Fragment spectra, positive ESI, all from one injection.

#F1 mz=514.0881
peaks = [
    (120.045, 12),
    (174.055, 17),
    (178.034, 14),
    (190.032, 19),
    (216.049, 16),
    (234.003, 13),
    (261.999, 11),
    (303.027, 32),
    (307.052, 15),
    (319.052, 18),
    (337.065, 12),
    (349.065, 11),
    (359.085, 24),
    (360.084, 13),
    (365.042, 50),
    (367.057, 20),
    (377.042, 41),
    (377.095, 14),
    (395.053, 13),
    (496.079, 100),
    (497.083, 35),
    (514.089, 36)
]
C25H11F3N7O3+ fits the precursor and fragments; [M+H]+ of C25H10F3N7O3. Structure not assigned. Eluted at 1524 s.
Fragment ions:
307.052 C17H8FN2O3+
359.085 C19H9F2N6+
360.084 C17H10N7O3+
514.089 C25H11F3N7O3+ (precursor)

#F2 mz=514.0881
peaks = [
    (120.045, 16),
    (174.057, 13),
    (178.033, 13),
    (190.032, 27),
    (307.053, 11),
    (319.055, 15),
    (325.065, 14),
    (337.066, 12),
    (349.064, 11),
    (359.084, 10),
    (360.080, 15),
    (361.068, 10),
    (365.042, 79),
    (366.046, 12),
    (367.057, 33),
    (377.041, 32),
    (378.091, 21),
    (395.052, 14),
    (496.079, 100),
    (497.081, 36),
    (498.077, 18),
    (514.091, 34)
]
Composition C27H20N3O4S2+; not identified further. May be an in-source fragment. Eluted at 1526 s.
Fragment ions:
120.045 C7H6NO+
178.033 C9H8NOS+
349.064 C19H13N2O3S+
359.084 C21H15N2O2S+
360.080 C20H14N3O2S+
365.042 C19H13N2O2S2+
367.057 C19H15N2O2S2+
377.041 C20H13N2O2S2+
378.091 C20H16N3O3S+
395.052 C20H15N2O3S2+
496.079 C27H18N3O3S2+
514.091 C27H20N3O4S2+ (precursor)

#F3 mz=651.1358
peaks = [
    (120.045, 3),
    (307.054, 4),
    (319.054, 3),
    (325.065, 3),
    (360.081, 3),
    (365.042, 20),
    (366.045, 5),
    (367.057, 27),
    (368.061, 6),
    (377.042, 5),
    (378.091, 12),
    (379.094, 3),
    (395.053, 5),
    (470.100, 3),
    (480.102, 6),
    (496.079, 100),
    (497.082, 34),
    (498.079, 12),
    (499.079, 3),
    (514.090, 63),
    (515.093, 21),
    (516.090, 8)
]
Ion C34H27N4O6S2+, likely [M+H]+ of C34H26N4O6S2; structure open. Class: Benzene and substituted derivatives. Eluted at 1528 s.
Fragment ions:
480.102 C27H18N3O4S+
496.079 C27H18N3O3S2+
514.090 C27H20N3O4S2+
516.090 C31H18NO5S+

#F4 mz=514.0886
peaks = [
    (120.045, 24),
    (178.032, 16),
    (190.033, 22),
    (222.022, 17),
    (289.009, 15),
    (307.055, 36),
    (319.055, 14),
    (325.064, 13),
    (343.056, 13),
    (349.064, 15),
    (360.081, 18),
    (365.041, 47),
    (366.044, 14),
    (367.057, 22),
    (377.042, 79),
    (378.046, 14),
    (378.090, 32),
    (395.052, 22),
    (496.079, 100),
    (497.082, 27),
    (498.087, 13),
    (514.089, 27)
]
Composition C27H20N3O4S2+; not identified further. May be an in-source fragment. Eluted at 1529 s.
Fragment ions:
120.045 C7H6NO+
178.032 C9H8NOS+
222.022 C10H8NO3S+
349.064 C19H13N2O3S+
360.081 C20H14N3O2S+
365.041 C19H13N2O2S2+
367.057 C19H15N2O2S2+
377.042 C20H13N2O2S2+
378.090 C20H16N3O3S+
395.052 C20H15N2O3S2+
496.079 C27H18N3O3S2+
514.089 C27H20N3O4S2+ (precursor)

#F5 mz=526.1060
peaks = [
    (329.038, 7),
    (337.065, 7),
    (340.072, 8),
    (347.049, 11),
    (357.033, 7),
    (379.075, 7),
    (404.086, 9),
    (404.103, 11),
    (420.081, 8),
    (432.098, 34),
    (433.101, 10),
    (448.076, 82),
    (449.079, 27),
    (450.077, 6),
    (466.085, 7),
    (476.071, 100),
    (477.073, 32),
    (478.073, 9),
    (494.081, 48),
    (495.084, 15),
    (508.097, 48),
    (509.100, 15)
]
Formula C26H13F2N7O4 ([M+H]+), rings plus double bonds: 23. No structure assigned. Eluted at 1541 s.
Fragment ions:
450.077 C20H10F2N7O4+
508.097 C26H12F2N7O3+

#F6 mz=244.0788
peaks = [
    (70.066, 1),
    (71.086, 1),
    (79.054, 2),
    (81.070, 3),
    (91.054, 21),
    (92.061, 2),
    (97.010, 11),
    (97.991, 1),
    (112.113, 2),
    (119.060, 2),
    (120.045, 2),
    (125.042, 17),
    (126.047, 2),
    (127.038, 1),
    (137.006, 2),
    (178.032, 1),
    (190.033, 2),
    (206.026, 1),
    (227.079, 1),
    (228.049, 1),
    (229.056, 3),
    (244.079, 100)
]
Composition C14H14NOS+; not identified further. Eluted at 1542 s.
Fragment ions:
70.066 C4H8N+
79.054 C6H7+
81.070 C6H9+
91.054 C7H7+
97.010 C5H5S+
120.045 C7H6NO+
125.042 C7H9S+
137.006 C7H5OS+
178.032 C9H8NOS+
228.049 C13H10NOS+
229.056 C13H11NOS+•
244.079 C14H14NOS+ (precursor)

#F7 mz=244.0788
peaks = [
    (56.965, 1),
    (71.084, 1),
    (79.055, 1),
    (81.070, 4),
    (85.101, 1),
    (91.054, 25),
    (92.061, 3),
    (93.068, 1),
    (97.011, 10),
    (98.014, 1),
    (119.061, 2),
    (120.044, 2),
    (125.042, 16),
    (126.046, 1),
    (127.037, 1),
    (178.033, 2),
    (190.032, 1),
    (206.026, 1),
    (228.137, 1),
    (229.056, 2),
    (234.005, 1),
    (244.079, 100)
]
Composition C14H14NOS+; not identified further. Eluted at 1543 s.
Fragment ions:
79.055 C6H7+
81.070 C6H9+
91.054 C7H7+
97.011 C5H5S+
120.044 C7H6NO+
125.042 C7H9S+
178.033 C9H8NOS+
244.079 C14H14NOS+ (precursor)

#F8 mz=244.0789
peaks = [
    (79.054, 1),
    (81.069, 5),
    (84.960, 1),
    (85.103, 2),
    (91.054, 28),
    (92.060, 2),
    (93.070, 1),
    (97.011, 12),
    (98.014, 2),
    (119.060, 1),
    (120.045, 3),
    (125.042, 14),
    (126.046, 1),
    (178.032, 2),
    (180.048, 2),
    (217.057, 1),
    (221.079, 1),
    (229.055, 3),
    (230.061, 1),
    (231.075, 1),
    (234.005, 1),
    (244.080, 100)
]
Composition C14H14NOS+; not identified further. Eluted at 1547 s.
Fragment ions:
79.054 C6H7+
81.069 C6H9+
91.054 C7H7+
93.070 C7H9+
97.011 C5H5S+
120.045 C7H6NO+
125.042 C7H9S+
178.032 C9H8NOS+
180.048 C9H10NOS+
229.055 C13H11NOS+•
244.080 C14H14NOS+ (precursor)

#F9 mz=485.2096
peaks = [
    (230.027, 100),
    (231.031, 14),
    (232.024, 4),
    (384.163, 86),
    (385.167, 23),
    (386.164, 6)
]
Unknown. Eluted at 1556 s.

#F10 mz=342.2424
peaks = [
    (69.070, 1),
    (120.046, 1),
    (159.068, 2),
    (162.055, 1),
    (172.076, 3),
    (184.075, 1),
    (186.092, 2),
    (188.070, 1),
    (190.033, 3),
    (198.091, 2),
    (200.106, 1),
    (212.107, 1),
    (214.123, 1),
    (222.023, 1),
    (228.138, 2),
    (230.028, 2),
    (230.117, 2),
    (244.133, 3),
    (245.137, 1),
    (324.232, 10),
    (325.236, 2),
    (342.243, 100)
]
Ion C22H32NO2+, likely [M+H]+ of C22H31NO2; structure open. Eluted at 1579 s.
Fragment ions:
69.070 C5H9+
120.046 C7H6NO+
159.068 C10H9NO+•
162.055 C9H8NO2+
172.076 C11H10NO+
184.075 C12H10NO+
186.092 C12H12NO+
188.070 C11H10NO2+
198.091 C13H12NO+
212.107 C14H14NO+
214.123 C14H16NO+
228.138 C15H18NO+
230.117 C14H16NO2+
244.133 C15H18NO2+
324.232 C22H30NO+
342.243 C22H32NO2+ (precursor)

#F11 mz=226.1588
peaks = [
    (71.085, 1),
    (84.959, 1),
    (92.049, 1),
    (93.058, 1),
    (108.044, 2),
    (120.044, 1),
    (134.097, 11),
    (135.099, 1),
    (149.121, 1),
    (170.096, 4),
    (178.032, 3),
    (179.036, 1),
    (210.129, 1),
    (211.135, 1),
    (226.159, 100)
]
Composition C16H20N+; not identified further. Class: Benzene and substituted derivatives. Eluted at 1581 s.
Fragment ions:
71.085 C5H11+
92.049 C6H6N+
134.097 C9H12N+
149.121 C10H15N+•
170.096 C12H12N+
211.135 C15H17N+•
226.159 C16H20N+ (precursor)

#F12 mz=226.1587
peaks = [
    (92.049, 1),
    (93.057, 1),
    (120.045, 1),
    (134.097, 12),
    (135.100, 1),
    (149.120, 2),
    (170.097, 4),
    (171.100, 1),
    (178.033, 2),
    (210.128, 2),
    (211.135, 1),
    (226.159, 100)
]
Composition C16H20N+; not identified further. Eluted at 1582 s.
Fragment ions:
92.049 C6H6N+
93.057 C6H7N+•
134.097 C9H12N+
149.120 C10H15N+•
170.097 C12H12N+
210.128 C15H16N+
211.135 C15H17N+•
226.159 C16H20N+ (precursor)

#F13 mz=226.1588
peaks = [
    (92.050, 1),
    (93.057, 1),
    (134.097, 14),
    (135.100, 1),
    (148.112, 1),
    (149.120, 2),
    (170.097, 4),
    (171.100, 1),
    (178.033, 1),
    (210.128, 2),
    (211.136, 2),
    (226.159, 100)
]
Composition C16H20N+; not identified further. Eluted at 1584 s.
Fragment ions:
92.050 C6H6N+
134.097 C9H12N+
148.112 C10H14N+
149.120 C10H15N+•
170.097 C12H12N+
210.128 C15H16N+
211.136 C15H17N+•
226.159 C16H20N+ (precursor)

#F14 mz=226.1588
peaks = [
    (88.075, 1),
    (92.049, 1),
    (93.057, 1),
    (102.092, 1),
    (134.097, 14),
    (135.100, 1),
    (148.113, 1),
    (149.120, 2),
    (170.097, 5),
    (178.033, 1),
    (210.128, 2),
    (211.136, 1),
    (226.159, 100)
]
Composition C16H20N+; not identified further. Class: Benzene and substituted derivatives. Eluted at 1587 s.
Fragment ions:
92.049 C6H6N+
134.097 C9H12N+
148.113 C10H14N+
149.120 C10H15N+•
170.097 C12H12N+
210.128 C15H16N+
211.136 C15H17N+•
226.159 C16H20N+ (precursor)

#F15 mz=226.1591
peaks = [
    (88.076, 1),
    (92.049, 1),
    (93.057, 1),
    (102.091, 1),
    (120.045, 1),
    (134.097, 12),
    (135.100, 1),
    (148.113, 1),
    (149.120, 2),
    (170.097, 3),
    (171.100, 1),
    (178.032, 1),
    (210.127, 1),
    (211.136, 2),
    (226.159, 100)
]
Composition C16H20N+; not identified further. Class: Benzene and substituted derivatives. Eluted at 1589 s.
Fragment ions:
92.049 C6H6N+
134.097 C9H12N+
148.113 C10H14N+
149.120 C10H15N+•
170.097 C12H12N+
210.127 C15H16N+
211.136 C15H17N+•
226.159 C16H20N+ (precursor)

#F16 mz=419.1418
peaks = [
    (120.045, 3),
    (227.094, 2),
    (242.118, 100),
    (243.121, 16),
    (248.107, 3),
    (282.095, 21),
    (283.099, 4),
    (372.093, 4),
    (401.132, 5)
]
Ion C24H23N2O3S+, likely [M+H]+ of C24H22N2O3S; structure open. Eluted at 1601 s.
Fragment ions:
242.118 C15H16NO2+
282.095 C17H16NOS+
401.132 C24H21N2O2S+

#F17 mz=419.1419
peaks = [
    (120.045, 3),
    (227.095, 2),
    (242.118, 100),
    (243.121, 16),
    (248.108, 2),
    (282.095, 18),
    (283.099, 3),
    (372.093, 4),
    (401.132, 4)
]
Ion C24H23N2O3S+, likely [M+H]+ of C24H22N2O3S; structure open. Eluted at 1602 s.
Fragment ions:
242.118 C15H16NO2+
282.095 C17H16NOS+
401.132 C24H21N2O2S+

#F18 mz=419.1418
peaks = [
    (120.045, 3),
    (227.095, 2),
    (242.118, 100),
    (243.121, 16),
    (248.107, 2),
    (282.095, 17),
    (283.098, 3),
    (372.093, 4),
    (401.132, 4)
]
Ion C24H23N2O3S+, likely [M+H]+ of C24H22N2O3S; structure open. Eluted at 1604 s.
Fragment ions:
242.118 C15H16NO2+
282.095 C17H16NOS+
401.132 C24H21N2O2S+

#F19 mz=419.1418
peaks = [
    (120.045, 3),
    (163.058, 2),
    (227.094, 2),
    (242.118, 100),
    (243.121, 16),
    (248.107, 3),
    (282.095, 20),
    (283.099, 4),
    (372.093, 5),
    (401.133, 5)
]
Ion C24H23N2O3S+, likely [M+H]+ of C24H22N2O3S; structure open. Eluted at 1605 s.
Fragment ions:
242.118 C15H16NO2+
282.095 C17H16NOS+
401.133 C24H21N2O2S+

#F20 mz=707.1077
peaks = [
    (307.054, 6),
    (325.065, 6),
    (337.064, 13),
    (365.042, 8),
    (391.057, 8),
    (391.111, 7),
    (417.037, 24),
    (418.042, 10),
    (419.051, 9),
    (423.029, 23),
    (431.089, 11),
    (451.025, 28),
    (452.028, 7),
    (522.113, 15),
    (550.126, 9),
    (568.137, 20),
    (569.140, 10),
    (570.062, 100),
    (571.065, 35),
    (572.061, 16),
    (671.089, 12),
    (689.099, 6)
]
Unknown. Eluted at 1614 s.

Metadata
Sample origin: Pseudomonas aeruginosa
Mass spectrometer: maXis
Preparation in this study: Cultures grown in DMBgly, KsB, MM9 or R4 media; extracts analysed by LC-MS/MS on a maXis qTOF.
Medium: DMBgly
Strain: TUEPA
Data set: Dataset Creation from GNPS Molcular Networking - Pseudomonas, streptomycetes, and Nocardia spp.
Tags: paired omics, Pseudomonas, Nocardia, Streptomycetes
